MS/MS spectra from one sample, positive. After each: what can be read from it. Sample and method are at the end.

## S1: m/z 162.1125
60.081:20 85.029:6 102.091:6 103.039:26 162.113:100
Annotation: The ion is C7H16NO3+. Confidence 1.00. Elutes at 15 s.
Peak assignments: 162.113 = precursor | 103.039 = C4H7O3+ (loss of C3H9N) | 102.091 = C5H12NO+ (loss of C2H4O2) | 85.029 = C4H5O2+ (loss of C3H11NO) | 60.081 = C3H10N+

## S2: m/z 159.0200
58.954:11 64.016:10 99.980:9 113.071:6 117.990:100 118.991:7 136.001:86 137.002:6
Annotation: Not annotated. Elutes at 15 s.

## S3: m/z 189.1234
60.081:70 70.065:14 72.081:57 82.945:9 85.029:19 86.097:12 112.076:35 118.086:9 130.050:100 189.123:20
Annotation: The ion is C8H17N2O3+. Confidence 1.00. Elutes at 18 s.
Peak assignments: 189.123 = precursor | 130.050 = C5H8NO3+ (loss of C3H9N) | 118.086 = C5H12NO2+ (loss of C3H5NO) | 112.076 = C6H10NO+ (loss of C2H7NO2) | 86.097 = C5H12N+ | 85.029 = C4H5O2+ | 72.081 = C4H10N+ | 70.065 = C4H8N+ | 60.081 = C3H10N+

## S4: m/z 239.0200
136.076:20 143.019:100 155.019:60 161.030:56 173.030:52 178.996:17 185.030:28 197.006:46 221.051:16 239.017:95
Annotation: No annotation. Elutes at 20 s.

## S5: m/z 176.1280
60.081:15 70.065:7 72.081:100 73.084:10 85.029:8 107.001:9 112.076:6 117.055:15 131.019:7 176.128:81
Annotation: The ion is C8H18NO3+. Confidence 0.99. Elutes at 20 s.
Peak assignments: 176.128 = precursor | 117.055 = C5H9O3+ (loss of C3H9N) | 112.076 = C6H10NO+ (loss of C2H8O2) | 85.029 = C4H5O2+ (loss of C4H13NO) | 72.081 = C4H10N+ | 70.065 = C4H8N+ | 60.081 = C3H10N+

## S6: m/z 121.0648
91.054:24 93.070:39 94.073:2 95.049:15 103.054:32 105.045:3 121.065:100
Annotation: The ion is C8H9O+. Confidence 1.00. Elutes at 23 s.
Peak assignments: 121.065 = precursor | 103.054 = C8H7+ (loss of H2O) | 95.049 = C6H7O+ (loss of C2H2) | 93.070 = C7H9+ (loss of CO) | 91.054 = C7H7+ (loss of CH2O)

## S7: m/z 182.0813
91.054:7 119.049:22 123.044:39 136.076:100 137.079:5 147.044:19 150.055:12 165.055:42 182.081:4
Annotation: [M+H]+ of Tyrosine (C9H11NO3); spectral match. NC(Cc1ccc(O)cc1)C(=O)O Stereochemistry is not determined. Compound class: Carboxylic acids and derivatives. Elutes at 23 s.
Peak assignments: 182.081 = precursor | 165.055 = C9H9O3+ (loss of NH3) | 147.044 = C9H7O2+ (loss of H2O + NH3) | 136.076 = C8H10NO+ (loss of CH2O2) | 123.044 = C7H7O2+ (loss of C2H5NO) | 119.049 = C8H7O+ (loss of CH5NO2) | 91.054 = C7H7+ (loss of C2H5NO3)

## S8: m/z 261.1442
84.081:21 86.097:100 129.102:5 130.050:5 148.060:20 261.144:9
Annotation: Level 2: Leu-Glu | C11H20N2O5 | [M+H]+ | CC(C)CC(N)C(=O)NC(CCC(=O)O)C(=O)O Stereochemistry is not determined. Class: Organic acids and derivatives / Carboxylic acids and derivatives. Elutes at 23 s.
Peak assignments: 261.144 = precursor | 148.060 = C5H10NO4+ | 130.050 = C5H8NO3+ | 129.102 = C6H13N2O+ | 86.097 = C5H12N+ | 84.081 = C5H10N+

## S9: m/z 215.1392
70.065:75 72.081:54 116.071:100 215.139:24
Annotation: [M+H]+ of Valylproline (C10H18N2O3); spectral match. C1CC(C(=O)O)N(C(=O)C(N)C(C)C)C1. Elutes at 24 s.
Peak assignments: 215.139 = precursor | 116.071 = C5H10NO2+ (*N1CCCC1C(=O)O) | 72.081 = C4H10N+ valine immonium | 70.065 = C4H8N+ pyrrolinium (proline/pyrrolidine immonium)

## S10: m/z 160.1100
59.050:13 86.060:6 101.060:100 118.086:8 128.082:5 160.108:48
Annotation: C6H14N3O2+; most likely C6H13N3O2 as [M+H]+. No structure assigned. Class: Carboxylic acids and derivatives. Confidence 0.90. Elutes at 24 s.
Peak assignments: 160.108 = precursor | 128.082 = C5H10N3O+ (loss of CH4O) | 118.086 = C5H12NO2+ (loss of CH2N2) | 101.060 = C5H9O2+ (loss of CH5N3) | 86.060 = C4H8NO+ (loss of C2H6N2O) | 59.050 = C3H7O+

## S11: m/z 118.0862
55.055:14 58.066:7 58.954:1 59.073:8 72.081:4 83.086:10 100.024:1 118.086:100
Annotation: The ion is C5H12NO2+. Confidence 1.00. Elutes at 26 s.
Peak assignments: 118.086 = precursor | 72.081 = C4H10N+ (loss of CH2O2) | 58.066 = C3H8N+ (loss of C2H4O2) | 55.055 = C4H7+ (loss of CH5NO2)

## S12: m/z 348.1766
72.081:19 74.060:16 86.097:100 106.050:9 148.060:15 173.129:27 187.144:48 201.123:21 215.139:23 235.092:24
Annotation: C14H26N3O7+; most likely C14H25N3O7 as [M+H]+. No structure assigned. Class: Polypeptides. Confidence 0.96. Elutes at 27 s.
Peak assignments: 235.092 = C8H15N2O6+ | 215.139 = C10H19N2O3+ | 201.123 = C9H17N2O3+ | 187.144 = C9H19N2O2+ | 173.129 = C8H17N2O2+ | 148.060 = C5H10NO4+ | 106.050 = C3H8NO3+ | 86.097 = C5H12N+ | 74.060 = C3H8NO+ | 72.081 = C4H10N+
Structure candidates for C14H25N3O7 [M+H]+, most likely first: Leu-Ser-Glu, CC(C)CC(N)C(=O)NC(CO)C(=O)NC(CCC(=O)O)C(=O)O (0.14) | something else (0.86)

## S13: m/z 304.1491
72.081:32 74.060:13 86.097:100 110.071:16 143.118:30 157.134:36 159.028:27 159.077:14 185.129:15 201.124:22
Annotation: C12H22N3O6+; most likely C12H21N3O6 as [M+H]+. No structure assigned. Confidence 0.97. Elutes at 27 s.
Peak assignments: 201.124 = C9H17N2O3+ | 185.129 = C9H17N2O2+ | 159.077 = C6H11N2O3+ | 157.134 = C8H17N2O+ | 143.118 = C7H15N2O+ | 110.071 = C5H8N3+ | 86.097 = C5H12N+ | 74.060 = C3H8NO+ | 72.081 = C4H10N+

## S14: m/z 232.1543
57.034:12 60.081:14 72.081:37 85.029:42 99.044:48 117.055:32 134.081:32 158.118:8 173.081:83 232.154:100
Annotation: CAR 4:0, C11H21NO4, [M+H]+; acylcarnitine by its class-specific fragments. Elutes at 28 s.
Peak assignments: 232.154 = precursor | 173.081 = C8H13O4+ (loss of C3H9N) | 158.118 = C8H16NO2+ (loss of C3H6O2) | 134.081 = C5H12NO3+ (loss of C6H10O) | 117.055 = C5H9O3+ | 99.044 = C5H7O2+ | 85.029 = C4H5O2+ | 72.081 = C4H10N+ | 60.081 = C3H10N+ | 57.034 = C3H5O+

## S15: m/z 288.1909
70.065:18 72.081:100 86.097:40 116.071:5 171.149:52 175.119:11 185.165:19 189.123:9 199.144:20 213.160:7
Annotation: C13H26N3O4+; most likely C13H25N3O4 as [M+H]+. No structure assigned. Confidence 0.97. Elutes at 29 s.
Peak assignments: 213.160 = C11H21N2O2+ (loss of C2H5NO2) | 199.144 = C10H19N2O2+ (loss of C3H7NO2) | 189.123 = C8H17N2O3+ (loss of C5H9NO) | 185.165 = C10H21N2O+ | 171.149 = C9H19N2O+ | 116.071 = C5H10NO2+ | 86.097 = C5H12N+ | 72.081 = C4H10N+ | 70.065 = C4H8N+
Structure candidates for C13H25N3O4 [M+H]+, most likely first: Val-Val-Ala, CC(NC(=O)C(NC(=O)C(N)C(C)C)C(C)C)C(=O)O (0.27) | Val-Ala-Val, CC(NC(=O)C(N)C(C)C)C(=O)NC(C(=O)O)C(C)C (0.07) | something else (0.66)

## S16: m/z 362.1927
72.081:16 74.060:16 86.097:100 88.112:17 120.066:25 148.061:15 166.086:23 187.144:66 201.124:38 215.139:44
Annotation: C15H28N3O7+; most likely C15H27N3O7 as [M+H]+. No structure assigned. Class: Polypeptides. Confidence 0.97. Elutes at 29 s.
Peak assignments: 215.139 = C10H19N2O3+ | 201.124 = C9H17N2O3+ | 187.144 = C9H19N2O2+ | 166.086 = C9H12NO2+ | 148.061 = C5H10NO4+ | 120.066 = C4H10NO3+ | 88.112 = C5H14N+ | 86.097 = C5H12N+ | 74.060 = C3H8NO+ | 72.081 = C4H10N+
Structure candidates for C15H27N3O7 [M+H]+, most likely first: Leu-Thr-Glu, CC(C)CC(N)C(=O)NC(C(=O)NC(CCC(=O)O)C(=O)O)C(C)O (0.12) | Ile-Thr-Glu, CCC(C)C(N)C(=O)NC(C(=O)NC(CCC(=O)O)C(=O)O)C(C)O (0.09) | something else (0.79)

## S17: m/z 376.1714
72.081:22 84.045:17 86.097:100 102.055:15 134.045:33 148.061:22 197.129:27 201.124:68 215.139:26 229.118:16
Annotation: C15H26N3O8+; most likely C15H25N3O8 as [M+H]+. No structure assigned. Confidence 0.94. Elutes at 30 s.
Peak assignments: 229.118 = C10H17N2O4+ | 215.139 = C10H19N2O3+ | 201.124 = C9H17N2O3+ | 197.129 = C10H17N2O2+ | 148.061 = C5H10NO4+ | 134.045 = C4H8NO4+ | 102.055 = C4H8NO2+ | 86.097 = C5H12N+ | 84.045 = C4H6NO+ | 72.081 = C4H10N+
Structure candidates for C15H25N3O8 [M+H]+, most likely first: Asp-Ile-Glu, CCC(C)C(NC(=O)C(N)CC(=O)O)C(=O)NC(CCC(=O)O)C(=O)O (0.07) | Asp-Leu-Glu, CC(C)CC(NC(=O)C(N)CC(=O)O)C(=O)NC(CCC(=O)O)C(=O)O (0.05) | something else (0.88)

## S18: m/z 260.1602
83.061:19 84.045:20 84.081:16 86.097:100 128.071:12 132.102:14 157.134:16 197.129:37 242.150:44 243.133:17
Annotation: C11H22N3O4+; most likely C11H21N3O4 as [M+H]+. No structure assigned. Class: Carboxylic acids and derivatives. Confidence 0.96. Elutes at 30 s.
Peak assignments: 243.133 = C11H19N2O4+ (loss of NH3) | 242.150 = C11H20N3O3+ (loss of H2O) | 197.129 = C10H17N2O2+ (loss of CH5NO2) | 157.134 = C8H17N2O+ | 132.102 = C6H14NO2+ | 128.071 = C6H10NO2+ | 86.097 = C5H12N+ | 84.081 = C5H10N+ | 84.045 = C4H6NO+ | 83.061 = C4H7N2+
Structure candidates for C11H21N3O4 [M+H]+, most likely first: Gln-Ile, CCC(C)C(NC(=O)C(N)CCC(N)=O)C(=O)O (0.10) | Gln-Leu, CC(C)CC(NC(=O)C(N)CCC(N)=O)C(=O)O (0.06) | something else (0.84)

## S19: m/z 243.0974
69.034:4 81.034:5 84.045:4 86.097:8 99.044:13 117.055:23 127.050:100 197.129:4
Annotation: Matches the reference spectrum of Thymidine. Formula C10H14N2O5, ion [M+H]+, structure c1(C)cn(C2CC(O)C(CO)O2)c(=O)[nH]c1=O. A positional isomer or stereoisomer could give the same spectrum. Elutes at 30 s.
Peak assignments: 127.050 = C5H7N2O2+ (*n1cc(C)c(=O)[nH]c1=O) | 117.055 = C5H9O3+ (*C1CC(O)C(CO)O1) | 99.044 = C5H7O2+ | 84.045 = C4H6NO+ | 81.034 = C5H5O+ | 69.034 = C4H5O+

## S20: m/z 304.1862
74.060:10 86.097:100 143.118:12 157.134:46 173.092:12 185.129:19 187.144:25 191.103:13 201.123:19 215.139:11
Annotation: C13H26N3O5+; most likely C13H25N3O5 as [M+H]+. No structure assigned. Class: Polypeptides. Confidence 0.97. Elutes at 31 s.
Peak assignments: 215.139 = C10H19N2O3+ (loss of C3H7NO2) | 201.123 = C9H17N2O3+ | 191.103 = C7H15N2O4+ | 187.144 = C9H19N2O2+ | 185.129 = C9H17N2O2+ | 173.092 = C7H13N2O3+ | 157.134 = C8H17N2O+ | 143.118 = C7H15N2O+ | 86.097 = C5H12N+ | 74.060 = C3H8NO+

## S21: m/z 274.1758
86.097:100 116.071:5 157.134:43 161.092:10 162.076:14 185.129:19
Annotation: C12H24N3O4+; most likely C12H23N3O4 as [M+H]+. No structure assigned. Class: Polypeptides. Confidence 0.97. Elutes at 31 s.
Peak assignments: 185.129 = C9H17N2O2+ (loss of C3H7NO2) | 162.076 = C6H12NO4+ | 161.092 = C6H13N2O3+ | 157.134 = C8H17N2O+ | 116.071 = C5H10NO2+ | 86.097 = C5H12N+
Structure candidates for C12H23N3O4 [M+H]+, most likely first: Ile-Ala-Ala, CCC(C)C(N)C(=O)NC(C)C(=O)NC(C)C(=O)O (0.15) | Leu-Ala-Ala, CC(C)CC(N)C(=O)NC(C)C(=O)NC(C)C(=O)O (0.11) | something else (0.74)

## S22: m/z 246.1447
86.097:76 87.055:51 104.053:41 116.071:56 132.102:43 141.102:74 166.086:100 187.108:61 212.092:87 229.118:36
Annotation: C10H20N3O4+; most likely C10H19N3O4 as [M+H]+. No structure assigned. Class: Carboxylic acids and derivatives. Confidence 0.96. Elutes at 32 s.
Peak assignments: 229.118 = C10H17N2O4+ (loss of NH3) | 187.108 = C8H15N2O3+ (loss of C2H5NO) | 166.086 = C9H12NO2+ (loss of CH8N2O2) | 141.102 = C7H13N2O+ | 132.102 = C6H14NO2+ | 116.071 = C5H10NO2+ | 87.055 = C3H7N2O+ | 86.097 = C5H12N+
Structure candidates for C10H19N3O4 [M+H]+, most likely first: Asparaginyl-Isoleucine, CCC(C)C(NC(=O)C(N)CC(N)=O)C(=O)O (0.18) | Asn-Leu, CC(C)CC(NC(=O)C(N)CC(N)=O)C(=O)O (0.04) | something else (0.78)

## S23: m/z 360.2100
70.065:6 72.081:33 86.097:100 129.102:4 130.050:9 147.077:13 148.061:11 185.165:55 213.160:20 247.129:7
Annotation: C16H30N3O6+; most likely C16H29N3O6 as [M+H]+. No structure assigned. Class: Polypeptides. Confidence 0.96. Elutes at 32 s.
Peak assignments: 247.129 = C10H19N2O5+ | 213.160 = C11H21N2O2+ | 185.165 = C10H21N2O+ | 148.061 = C5H10NO4+ | 147.077 = C5H11N2O3+ | 130.050 = C5H8NO3+ | 129.102 = C6H13N2O+ | 86.097 = C5H12N+ | 72.081 = C4H10N+ | 70.065 = C4H8N+
Structure candidates for C16H29N3O6 [M+H]+, most likely first: Ile-Val-Glu, CCC(C)C(N)C(=O)NC(C(=O)NC(CCC(=O)O)C(=O)O)C(C)C (0.48) | Leu-Val-Glu, CC(C)CC(N)C(=O)NC(C(=O)NC(CCC(=O)O)C(=O)O)C(C)C (0.06) | Val-Ile-Glu, CCC(C)C(NC(=O)C(N)C(C)C)C(=O)NC(CCC(=O)O)C(=O)O (0.04) | something else (0.42)

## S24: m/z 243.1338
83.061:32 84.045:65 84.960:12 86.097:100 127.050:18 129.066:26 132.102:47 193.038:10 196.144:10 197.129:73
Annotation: The ion is C11H19N2O4+. Confidence 1.00. Elutes at 34 s.
Peak assignments: 197.129 = C10H17N2O2+ (loss of CH2O2) | 132.102 = C6H14NO2+ | 129.066 = C5H9N2O2+ | 127.050 = C5H7N2O2+ | 86.097 = C5H12N+ | 84.045 = C4H6NO+ | 83.061 = C4H7N2+

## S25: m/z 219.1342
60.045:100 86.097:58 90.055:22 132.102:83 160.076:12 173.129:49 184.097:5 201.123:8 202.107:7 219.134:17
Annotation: Putatively Serylleucine (C9H18N2O4, [M+H]+): CC(C)CC(NC(=O)C(N)CO)C(=O)O Stereochemistry is not determined. Elutes at 34 s.
Peak assignments: 219.134 = precursor | 202.107 = C9H16NO4+ (loss of NH3) | 201.123 = C9H17N2O3+ (loss of H2O) | 184.097 = C9H14NO3+ (loss of H2O + NH3) | 173.129 = C8H17N2O2+ (loss of CH2O2) | 132.102 = C6H14NO2+ (loss of C3H5NO2) | 90.055 = C3H8NO2+ | 86.097 = C5H12N+ | 60.045 = C2H6NO+

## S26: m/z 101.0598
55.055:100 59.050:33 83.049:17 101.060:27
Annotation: The ion is C5H9O2+. Class: Lactones. May be an in-source fragment. Confidence 1.00. Elutes at 35 s.
Peak assignments: 101.060 = precursor | 83.049 = C5H7O+ (loss of H2O) | 59.050 = C3H7O+ (loss of C2H2O) | 55.055 = C4H7+ (loss of CH2O2)

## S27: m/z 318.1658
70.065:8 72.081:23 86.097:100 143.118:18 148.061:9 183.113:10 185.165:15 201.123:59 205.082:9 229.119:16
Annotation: C13H24N3O6+; most likely C13H23N3O6 as [M+H]+. No structure assigned. Confidence 0.97. Elutes at 36 s.
Peak assignments: 229.119 = C10H17N2O4+ (loss of C3H7NO2) | 205.082 = C7H13N2O5+ | 201.123 = C9H17N2O3+ | 185.165 = C10H21N2O+ | 183.113 = C9H15N2O2+ | 148.061 = C5H10NO4+ | 143.118 = C7H15N2O+ | 86.097 = C5H12N+ | 72.081 = C4H10N+ | 70.065 = C4H8N+

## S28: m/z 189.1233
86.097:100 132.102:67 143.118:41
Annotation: C8H17N2O3+; most likely C8H16N2O3 as [M+H]+. No structure assigned. Confidence 0.97. Elutes at 39 s.
Peak assignments: 143.118 = C7H15N2O+ (loss of CH2O2) | 132.102 = C6H14NO2+ (loss of C2H3NO) | 86.097 = C5H12N+
Structure candidates for C8H16N2O3 [M+H]+, most likely first: Gly-Ile, CCC(C)C(NC(=O)CN)C(=O)O (0.15) | Gly-Leu, CC(C)CC(NC(=O)CN)C(=O)O (0.12) | something else (0.73)

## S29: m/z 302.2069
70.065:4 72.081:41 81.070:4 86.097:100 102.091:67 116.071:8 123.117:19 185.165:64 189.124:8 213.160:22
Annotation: C14H28N3O4+; most likely C14H27N3O4 as [M+H]+. No structure assigned. Class: Polypeptides. Confidence 0.99. Elutes at 41 s.
Peak assignments: 213.160 = C11H21N2O2+ (loss of C3H7NO2) | 189.124 = C8H17N2O3+ | 185.165 = C10H21N2O+ | 123.117 = C9H15+ | 116.071 = C5H10NO2+ | 102.091 = C5H12NO+ | 86.097 = C5H12N+ | 81.070 = C6H9+ | 72.081 = C4H10N+ | 70.065 = C4H8N+

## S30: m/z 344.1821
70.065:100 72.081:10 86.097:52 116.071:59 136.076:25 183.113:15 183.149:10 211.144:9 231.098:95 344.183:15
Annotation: C15H26N3O6+; most likely C15H25N3O6 as [M+H]+. No structure assigned. Confidence 0.96. Elutes at 45 s.
Peak assignments: 344.183 = precursor | 231.098 = C9H15N2O5+ | 211.144 = C11H19N2O2+ | 183.149 = C10H19N2O+ | 183.113 = C9H15N2O2+ | 136.076 = C8H10NO+ | 116.071 = C5H10NO2+ | 86.097 = C5H12N+ | 72.081 = C4H10N+ | 70.065 = C4H8N+
Structure candidates for C15H25N3O6 [M+H]+, most likely first: Ile-Asp-Pro, CCC(C)C(N)C(=O)NC(CC(=O)O)C(=O)N1CCCC1C(=O)O (0.49) | Leu-Asp-Pro, CC(C)CC(N)C(=O)NC(CC(=O)O)C(=O)N1CCCC1C(=O)O (0.11) | something else (0.40)

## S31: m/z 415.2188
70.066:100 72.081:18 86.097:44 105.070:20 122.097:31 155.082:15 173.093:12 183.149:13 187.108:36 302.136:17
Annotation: C18H31N4O7+; most likely C18H30N4O7 as [M+H]+. No structure assigned. Confidence 0.94. Elutes at 45 s.
Peak assignments: 187.108 = C8H15N2O3+ | 183.149 = C10H19N2O+ | 173.093 = C7H13N2O3+ | 155.082 = C7H11N2O2+ | 122.097 = C8H12N+ | 105.070 = C8H9+ | 86.097 = C5H12N+ | 72.081 = C4H10N+ | 70.066 = C4H8N+

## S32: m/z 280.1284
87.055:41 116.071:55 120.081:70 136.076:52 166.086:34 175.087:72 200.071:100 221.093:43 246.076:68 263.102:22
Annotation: [M+H]+ of C13H17N3O4. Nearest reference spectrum asparaginyl-phenylalanine, O=C(O)C(Cc1ccccc1)NC(=O)C(N)CC(N)=O; the fit is partial, so an isomer is as likely. Elutes at 46 s.
Peak assignments: 263.102 = C13H15N2O4+ (loss of NH3) | 221.093 = C11H13N2O3+ (loss of C2H5NO) | 200.071 = C12H10NO2+ (loss of CH8N2O2) | 175.087 = C10H11N2O+ | 166.086 = C9H12NO2+ | 120.081 = C8H10N+ | 87.055 = C3H7N2O+

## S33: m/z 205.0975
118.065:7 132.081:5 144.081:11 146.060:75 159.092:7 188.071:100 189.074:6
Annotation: [M+H]+, C11H12N2O2, NC(Cc1c[nH]c2ccccc12)C(=O)O, Tryptophan [level 2] Ambiguous: O=C(O)CNCc1c[nH]c2ccccc12 fits too. Elutes at 47 s.
Peak assignments: 188.071 = C11H10NO2+ (loss of NH3) | 159.092 = C10H11N2+ (loss of CH2O2) | 146.060 = C9H8NO+ (loss of C2H5NO) | 144.081 = C10H10N+ (loss of CH3NO2) | 132.081 = C9H10N+ (loss of C2H3NO2) | 118.065 = C8H8N+ (loss of C3H5NO2)

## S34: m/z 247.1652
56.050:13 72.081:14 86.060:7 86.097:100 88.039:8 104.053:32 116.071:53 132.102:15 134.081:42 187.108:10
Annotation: The ion is C11H23N2O4+. Class: Carboxylic acids and derivatives. Confidence 1.00. Elutes at 47 s.
Peak assignments: 187.108 = C8H15N2O3+ (loss of C3H8O) | 134.081 = C5H12NO3+ | 132.102 = C6H14NO2+ | 116.071 = C5H10NO2+ | 88.039 = C3H6NO2+ | 86.097 = C5H12N+ | 86.060 = C4H8NO+ | 72.081 = C4H10N+ | 56.050 = C3H6N+

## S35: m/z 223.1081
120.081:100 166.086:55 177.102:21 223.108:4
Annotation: Putatively Glycyl-L-phenylalanine (C11H14N2O3, [M+H]+): NCC(=O)NC(Cc1ccccc1)C(=O)O. Elutes at 48 s.
Peak assignments: 223.108 = precursor | 177.102 = C10H13N2O+ (loss of CH2O2) | 166.086 = C9H12NO2+ (*NC(Cc1ccccc1)C(=O)O) | 120.081 = C8H10N+ phenylalanine immonium

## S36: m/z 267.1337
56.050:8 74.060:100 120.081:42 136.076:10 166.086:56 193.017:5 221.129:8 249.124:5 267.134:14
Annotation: Putatively H-Thr-Phe-OH (C13H18N2O4, [M+H]+): C(C)(O)C(N)C(=O)NC(Cc1ccccc1)C(=O)O. Elutes at 52 s.
Peak assignments: 267.134 = precursor | 249.124 = C13H17N2O3+ (loss of H2O) | 221.129 = C12H17N2O2+ (loss of CH2O2) | 166.086 = C9H12NO2+ (*NC(Cc1ccccc1)C(=O)O) | 136.076 = C8H10NO+ | 120.081 = C8H10N+ phenylalanine immonium | 74.060 = C3H8NO+ | 56.050 = C3H6N+

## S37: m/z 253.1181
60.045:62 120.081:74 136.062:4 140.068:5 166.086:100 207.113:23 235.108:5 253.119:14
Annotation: Ser-phe, C12H16N2O4, [M+H]+, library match (level 2). SMILES NC(CO)C(=O)NC(Cc1ccccc1)C(=O)O. (Carboxylic acids and derivatives). Elutes at 52 s.
Peak assignments: 253.119 = precursor | 235.108 = C12H15N2O3+ (loss of H2O) | 207.113 = C11H15N2O2+ (loss of CH2O2) | 166.086 = C9H12NO2+ (*NC(Cc1ccccc1)C(=O)O) | 120.081 = C8H10N+ phenylalanine immonium | 60.045 = C2H6NO+

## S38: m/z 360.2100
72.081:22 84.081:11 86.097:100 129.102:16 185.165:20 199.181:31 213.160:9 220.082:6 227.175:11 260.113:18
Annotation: C16H30N3O6+; most likely C16H29N3O6 as [M+H]+. No structure assigned. Confidence 0.95. Elutes at 54 s.
Peak assignments: 260.113 = C11H18NO6+ | 227.175 = C12H23N2O2+ | 220.082 = C8H14NO6+ | 213.160 = C11H21N2O2+ | 199.181 = C11H23N2O+ | 185.165 = C10H21N2O+ | 129.102 = C6H13N2O+ | 86.097 = C5H12N+ | 84.081 = C5H10N+ | 72.081 = C4H10N+
Structure candidates for C16H29N3O6 [M+H]+, most likely first: Leu-Val-Glu, CC(C)CC(N)C(=O)NC(C(=O)NC(CCC(=O)O)C(=O)O)C(C)C (0.07) | Val-Leu-Glu, CC(C)CC(NC(=O)C(N)C(C)C)C(=O)NC(CCC(=O)O)C(=O)O (0.06) | something else (0.87)

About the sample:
Source given for the study: environmental samples
Mass spectrometer: Q Exactive
Preparation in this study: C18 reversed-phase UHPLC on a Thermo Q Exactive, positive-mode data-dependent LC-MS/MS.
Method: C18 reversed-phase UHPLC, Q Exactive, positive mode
Title: EMP 500 Metabolomics
Tags: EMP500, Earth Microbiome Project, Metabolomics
